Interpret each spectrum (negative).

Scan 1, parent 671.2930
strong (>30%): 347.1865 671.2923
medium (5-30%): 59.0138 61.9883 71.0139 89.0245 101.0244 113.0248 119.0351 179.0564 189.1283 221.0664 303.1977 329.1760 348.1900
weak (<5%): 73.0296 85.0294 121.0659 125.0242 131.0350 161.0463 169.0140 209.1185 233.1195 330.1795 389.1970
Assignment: The ion is C32H47O15-. Likely class: Prenol lipids. (p = 0.98). CE 27.5.
Peak formulas, by exact mass: 671.2923 C32H47O15- precursor; 347.1865 C20H27O5-; 329.1760 C20H25O4-; 303.1977 C19H27O3-; 221.0664 C8H13O7-; 189.1283 C13H17O-; 179.0564 C6H11O6-; 169.0140 C7H5O5-; 161.0463 C6H9O5-; 119.0351 C4H7O4-; 113.0248 C5H5O3-; 101.0244 C4H5O3-; 89.0245 C3H5O3-; 71.0139 C3H3O2-; 59.0138 C2H3O2-

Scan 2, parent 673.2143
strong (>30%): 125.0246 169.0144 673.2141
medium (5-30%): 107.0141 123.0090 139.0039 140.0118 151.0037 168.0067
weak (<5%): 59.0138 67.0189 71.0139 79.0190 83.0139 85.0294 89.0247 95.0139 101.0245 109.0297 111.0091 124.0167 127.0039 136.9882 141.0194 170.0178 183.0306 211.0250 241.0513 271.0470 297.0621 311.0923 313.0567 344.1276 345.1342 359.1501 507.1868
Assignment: Likely formula C33H38O15 ([M-H]-, ion C33H37O15-). Likely class: Lignan glycosides. (p = 1.00). CE 27.5.
Peak formulas, by exact mass: 673.2141 C33H37O15- precursor; 507.1868 C25H31O11-; 359.1501 C20H23O6-; 345.1342 C19H21O6-; 313.0567 C13H13O9-; 311.0923 C18H15O5-; 297.0621 C13H13O8-; 271.0470 C11H11O8-; 211.0250 C9H7O6-; 183.0306 C8H7O5-; 169.0144 C7H5O5-; 168.0067 C7H4O5-•; 141.0194 C6H5O4-; 140.0118 C6H4O4-•; 127.0039 C5H3O4-; 125.0246 C6H5O3-; 111.0091 C5H3O3-; 109.0297 C6H5O2-; 101.0245 C4H5O3-; 95.0139 C5H3O2-; 85.0294 C4H5O2-; 83.0139 C4H3O2-; 79.0190 C5H3O-; 71.0139 C3H3O2-; 67.0189 C4H3O-; 59.0138 C2H3O2-

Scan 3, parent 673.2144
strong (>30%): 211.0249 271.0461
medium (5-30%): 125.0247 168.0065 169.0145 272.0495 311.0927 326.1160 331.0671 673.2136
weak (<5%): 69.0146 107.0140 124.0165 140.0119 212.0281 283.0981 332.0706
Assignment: Likely formula C33H38O15 ([M-H]-, ion C33H37O15-). (p = 1.00). CE 27.5.
Peak formulas, by exact mass: 673.2136 C33H37O15- precursor; 331.0671 C13H15O10-; 311.0927 C18H15O5-; 283.0981 C17H15O4-; 271.0461 C11H11O8-; 211.0249 C9H7O6-; 169.0145 C7H5O5-; 168.0065 C7H4O5-•; 125.0247 C6H5O3-

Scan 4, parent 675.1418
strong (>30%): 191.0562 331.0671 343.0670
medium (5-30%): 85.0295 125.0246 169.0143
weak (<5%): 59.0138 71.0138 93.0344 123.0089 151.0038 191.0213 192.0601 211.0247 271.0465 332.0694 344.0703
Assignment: Ion formula probably C27H31O20-. (p = 0.51). CE 27.5.
Peak formulas, by exact mass: 343.0670 C14H15O10-; 331.0671 C13H15O10-; 191.0562 C7H11O6-; 169.0143 C7H5O5-; 125.0246 C6H5O3-; 85.0295 C4H5O2-; 59.0138 C2H3O2-

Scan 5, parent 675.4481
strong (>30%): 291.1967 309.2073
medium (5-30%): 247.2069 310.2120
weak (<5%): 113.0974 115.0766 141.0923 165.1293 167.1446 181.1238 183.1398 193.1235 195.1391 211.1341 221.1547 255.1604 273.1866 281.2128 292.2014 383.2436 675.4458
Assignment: Unassigned. CE 27.5.

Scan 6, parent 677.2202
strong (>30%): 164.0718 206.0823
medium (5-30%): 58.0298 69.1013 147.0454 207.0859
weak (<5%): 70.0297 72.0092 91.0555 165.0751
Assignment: No annotation. CE 27.5.

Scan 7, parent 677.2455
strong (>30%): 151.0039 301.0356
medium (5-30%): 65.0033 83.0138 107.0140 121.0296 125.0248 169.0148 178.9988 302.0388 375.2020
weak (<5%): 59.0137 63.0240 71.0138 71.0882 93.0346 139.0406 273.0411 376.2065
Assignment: Ion formula probably C33H41O15-. (p = 0.57). CE 27.5.
Peak formulas, by exact mass: 375.2020 C18H31O8-; 301.0356 C15H9O7-; 169.0148 C7H5O5-; 125.0248 C6H5O3-; 121.0296 C7H5O2-; 83.0138 C4H3O2-; 65.0033 C4HO-

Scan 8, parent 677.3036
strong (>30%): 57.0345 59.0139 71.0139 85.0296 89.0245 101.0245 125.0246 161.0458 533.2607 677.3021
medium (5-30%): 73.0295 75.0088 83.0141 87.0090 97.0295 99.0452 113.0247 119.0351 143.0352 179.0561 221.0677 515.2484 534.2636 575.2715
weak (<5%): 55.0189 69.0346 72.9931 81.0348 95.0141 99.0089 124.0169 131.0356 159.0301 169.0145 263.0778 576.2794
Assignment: The ion is C31H49O16-. (p = 0.99). CE 27.5.
Peak formulas, by exact mass: 677.3021 C31H49O16- precursor; 575.2715 C27H43O13-; 533.2607 C25H41O12-; 263.0778 C10H15O8-; 221.0677 C8H13O7-; 179.0561 C6H11O6-; 169.0145 C7H5O5-; 161.0458 C6H9O5-; 143.0352 C6H7O4-; 125.0246 C6H5O3-; 119.0351 C4H7O4-; 113.0247 C5H5O3-; 101.0245 C4H5O3-; 99.0452 C5H7O2-; 99.0089 C4H3O3-; 97.0295 C5H5O2-; 95.0141 C5H3O2-; 89.0245 C3H5O3-; 87.0090 C3H3O3-; 85.0296 C4H5O2-; 83.0141 C4H3O2-; 75.0088 C2H3O3-; 73.0295 C3H5O2-; 72.9931 C2HO3-; 71.0139 C3H3O2-; 59.0139 C2H3O2-; 57.0345 C3H5O-

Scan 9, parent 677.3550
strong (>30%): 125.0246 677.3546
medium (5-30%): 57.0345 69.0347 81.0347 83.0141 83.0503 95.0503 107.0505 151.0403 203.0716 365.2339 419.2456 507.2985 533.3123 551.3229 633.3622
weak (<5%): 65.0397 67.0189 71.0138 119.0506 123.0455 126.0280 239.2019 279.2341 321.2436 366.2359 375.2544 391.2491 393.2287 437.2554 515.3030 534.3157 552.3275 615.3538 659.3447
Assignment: The ion is C36H53O12-. (p = 0.97). CE 27.5.
Peak formulas, by exact mass: 677.3546 C36H53O12- precursor; 659.3447 C36H51O11- loss of H2O; 615.3538 C35H51O9- loss of CH2O3; 551.3229 C30H47O9-; 533.3123 C30H45O8-; 515.3030 C30H43O7-; 507.2985 C28H43O8-; 419.2456 C24H35O6-; 393.2287 C22H33O6-; 365.2339 C21H33O5-; 239.2019 C15H27O2-; 203.0716 C12H11O3-; 151.0403 C8H7O3-; 125.0246 C6H5O3-; 107.0505 C7H7O-; 95.0503 C6H7O-; 83.0503 C5H7O-; 83.0141 C4H3O2-; 81.0347 C5H5O-; 69.0347 C4H5O-; 57.0345 C3H5O-

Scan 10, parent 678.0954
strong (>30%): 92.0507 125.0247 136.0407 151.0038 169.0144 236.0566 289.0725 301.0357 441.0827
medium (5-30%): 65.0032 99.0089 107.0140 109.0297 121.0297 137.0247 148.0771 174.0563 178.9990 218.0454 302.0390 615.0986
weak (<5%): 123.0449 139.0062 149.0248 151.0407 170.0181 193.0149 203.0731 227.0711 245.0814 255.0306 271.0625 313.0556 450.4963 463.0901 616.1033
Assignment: Formula C28H25NO19 ([M-H]-), rings plus double bonds: 17. No structure assigned. CE 27.5.
Peak formulas, by exact mass: 441.0827 C22H17O10-; 301.0357 C15H9O7-; 289.0725 C15H13O6-; 245.0814 C14H13O4-; 236.0566 C11H10NO5-; 218.0454 C11H8NO4-; 174.0563 C10H8NO2-; 169.0144 C7H5O5-; 148.0771 C9H10NO-; 137.0247 C7H5O3-; 136.0407 C7H6NO2-; 125.0247 C6H5O3-; 121.0297 C7H5O2-; 109.0297 C6H5O2-; 99.0089 C4H3O3-; 92.0507 C6H6N-; 65.0032 C4HO-

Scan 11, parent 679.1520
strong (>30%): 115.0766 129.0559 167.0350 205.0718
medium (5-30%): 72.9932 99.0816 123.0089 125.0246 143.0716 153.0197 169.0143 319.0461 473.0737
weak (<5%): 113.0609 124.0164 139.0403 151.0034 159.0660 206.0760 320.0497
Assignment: Likely formula C30H32O18 ([M-H]-, ion C30H31O18-). (p = 0.98). CE 27.5.
Peak formulas, by exact mass: 473.0737 C22H17O12-; 319.0461 C15H11O8-; 205.0718 C8H13O6-; 169.0143 C7H5O5-; 167.0350 C8H7O4-; 153.0197 C7H5O4-; 143.0716 C7H11O3-; 139.0403 C7H7O3-; 129.0559 C6H9O3-; 125.0246 C6H5O3-; 115.0766 C6H11O2-; 99.0816 C6H11O-; 72.9932 C2HO3-

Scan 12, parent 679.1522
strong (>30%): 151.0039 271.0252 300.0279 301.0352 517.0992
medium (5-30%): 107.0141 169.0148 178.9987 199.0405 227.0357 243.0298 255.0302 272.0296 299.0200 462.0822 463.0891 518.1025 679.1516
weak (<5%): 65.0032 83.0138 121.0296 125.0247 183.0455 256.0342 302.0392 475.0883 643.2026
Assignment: Likely formula C30H32O18 ([M-H]-, ion C30H31O18-). Likely class: Flavonoids. (p = 0.99). CE 27.5.
Peak formulas, by exact mass: 679.1516 C30H31O18- precursor; 517.0992 C24H21O13-; 475.0883 C22H19O12-; 463.0891 C21H19O12-; 301.0352 C15H9O7-; 300.0279 C15H8O7-•; 243.0298 C13H7O5-; 227.0357 C13H7O4-; 199.0405 C12H7O3-; 169.0148 C7H5O5-; 125.0247 C6H5O3-; 121.0296 C7H5O2-

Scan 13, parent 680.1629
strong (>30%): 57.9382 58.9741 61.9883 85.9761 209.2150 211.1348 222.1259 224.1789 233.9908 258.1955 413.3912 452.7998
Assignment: Unknown. CE 27.5.

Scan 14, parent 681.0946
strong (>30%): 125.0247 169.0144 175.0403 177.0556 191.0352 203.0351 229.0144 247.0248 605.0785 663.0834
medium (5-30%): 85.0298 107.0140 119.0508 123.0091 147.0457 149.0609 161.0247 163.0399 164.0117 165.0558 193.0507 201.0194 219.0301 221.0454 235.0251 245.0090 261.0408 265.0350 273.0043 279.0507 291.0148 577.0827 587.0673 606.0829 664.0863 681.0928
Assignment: Likely formula C28H26O20 ([M-H]-, ion C28H25O20-). (p = 0.99). CE 27.5.
Peak formulas, by exact mass: 681.0928 C28H25O20- precursor; 663.0834 C28H23O19- loss of H2O; 605.0785 C26H21O17- loss of C2H4O3; 587.0673 C26H19O16- loss of C2H6O4; 577.0827 C25H21O16-; 291.0148 C13H7O8-; 279.0507 C13H11O7-; 265.0350 C12H9O7-; 261.0408 C13H9O6-; 247.0248 C12H7O6-; 235.0251 C11H7O6-; 221.0454 C11H9O5-; 219.0301 C11H7O5-; 203.0351 C11H7O4-; 193.0507 C10H9O4-; 191.0352 C10H7O4-; 177.0556 C10H9O3-; 175.0403 C10H7O3-; 169.0144 C7H5O5-; 165.0558 C9H9O3-; 163.0399 C9H7O3-; 161.0247 C9H5O3-; 149.0609 C9H9O2-; 147.0457 C9H7O2-; 125.0247 C6H5O3-; 119.0508 C8H7O-; 85.0298 C4H5O2-

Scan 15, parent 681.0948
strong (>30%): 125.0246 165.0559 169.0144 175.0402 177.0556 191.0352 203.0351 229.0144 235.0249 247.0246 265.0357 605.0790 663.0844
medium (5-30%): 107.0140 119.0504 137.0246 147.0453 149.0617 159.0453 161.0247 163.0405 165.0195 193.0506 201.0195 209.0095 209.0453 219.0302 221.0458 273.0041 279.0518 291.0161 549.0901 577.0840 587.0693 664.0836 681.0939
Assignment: Likely formula C28H26O20 ([M-H]-, ion C28H25O20-). (p = 0.99). CE 27.5.
Peak formulas, by exact mass: 681.0939 C28H25O20- precursor; 663.0844 C28H23O19- loss of H2O; 605.0790 C26H21O17- loss of C2H4O3; 587.0693 C26H19O16- loss of C2H6O4; 577.0840 C25H21O16-; 549.0901 C24H21O15-; 279.0518 C13H11O7-; 265.0357 C12H9O7-; 247.0246 C12H7O6-; 235.0249 C11H7O6-; 221.0458 C11H9O5-; 219.0302 C11H7O5-; 209.0453 C10H9O5-; 209.0095 C9H5O6-; 203.0351 C11H7O4-; 193.0506 C10H9O4-; 191.0352 C10H7O4-; 177.0556 C10H9O3-; 175.0402 C10H7O3-; 169.0144 C7H5O5-; 165.0559 C9H9O3-; 165.0195 C8H5O4-; 163.0405 C9H7O3-; 161.0247 C9H5O3-; 159.0453 C10H7O2-; 149.0617 C9H9O2-; 147.0453 C9H7O2-; 137.0246 C7H5O3-; 125.0246 C6H5O3-; 119.0504 C8H7O-

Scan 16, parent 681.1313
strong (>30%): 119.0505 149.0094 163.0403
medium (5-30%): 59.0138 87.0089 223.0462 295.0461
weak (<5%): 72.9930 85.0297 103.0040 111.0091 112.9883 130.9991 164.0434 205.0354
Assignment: Ion formula probably C29H29O19-. (p = 0.80). CE 27.5.
Peak formulas, by exact mass: 295.0461 C13H11O8-; 223.0462 C7H11O8-; 205.0354 C7H9O7-; 163.0403 C9H7O3-; 149.0094 C4H5O6-; 119.0505 C8H7O-; 111.0091 C5H3O3-; 87.0089 C3H3O3-; 85.0297 C4H5O2-; 72.9930 C2HO3-; 59.0138 C2H3O2-

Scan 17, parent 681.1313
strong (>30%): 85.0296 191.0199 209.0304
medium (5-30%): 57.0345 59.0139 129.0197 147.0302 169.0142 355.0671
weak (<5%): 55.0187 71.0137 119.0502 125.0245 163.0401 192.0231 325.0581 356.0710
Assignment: Likely formula C29H30O19 ([M-H]-, ion C29H29O19-). (p = 0.84). CE 27.5.
Peak formulas, by exact mass: 355.0671 C15H15O10-; 209.0304 C6H9O8-; 191.0199 C6H7O7-; 169.0142 C7H5O5-; 163.0401 C9H7O3-; 147.0302 C5H7O5-; 129.0197 C5H5O4-; 125.0245 C6H5O3-; 119.0502 C8H7O-; 85.0296 C4H5O2-; 59.0139 C2H3O2-; 57.0345 C3H5O-

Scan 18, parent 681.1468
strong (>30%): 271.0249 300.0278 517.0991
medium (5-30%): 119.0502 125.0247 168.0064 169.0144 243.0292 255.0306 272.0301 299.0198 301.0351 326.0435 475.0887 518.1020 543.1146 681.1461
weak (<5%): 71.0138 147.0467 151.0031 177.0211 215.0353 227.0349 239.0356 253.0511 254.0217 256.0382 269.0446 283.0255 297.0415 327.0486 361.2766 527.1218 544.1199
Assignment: Likely formula C33H30O16 ([M-H]-, ion C33H29O16-). (p = 0.96). CE 27.5.
Peak formulas, by exact mass: 681.1461 C33H29O16- precursor; 543.1146 C26H23O13-; 517.0991 C24H21O13-; 475.0887 C22H19O12-; 326.0435 C17H10O7-•; 301.0351 C15H9O7-; 300.0278 C15H8O7-•; 297.0415 C16H9O6-; 169.0144 C7H5O5-; 125.0247 C6H5O3-; 119.0502 C8H7O-

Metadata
Source given for the study: Persicaria chinensis
MS platform: Q Exactive
Project: Reference metabolome of Persicaria chinensis, several tissues, redundant spectra removed
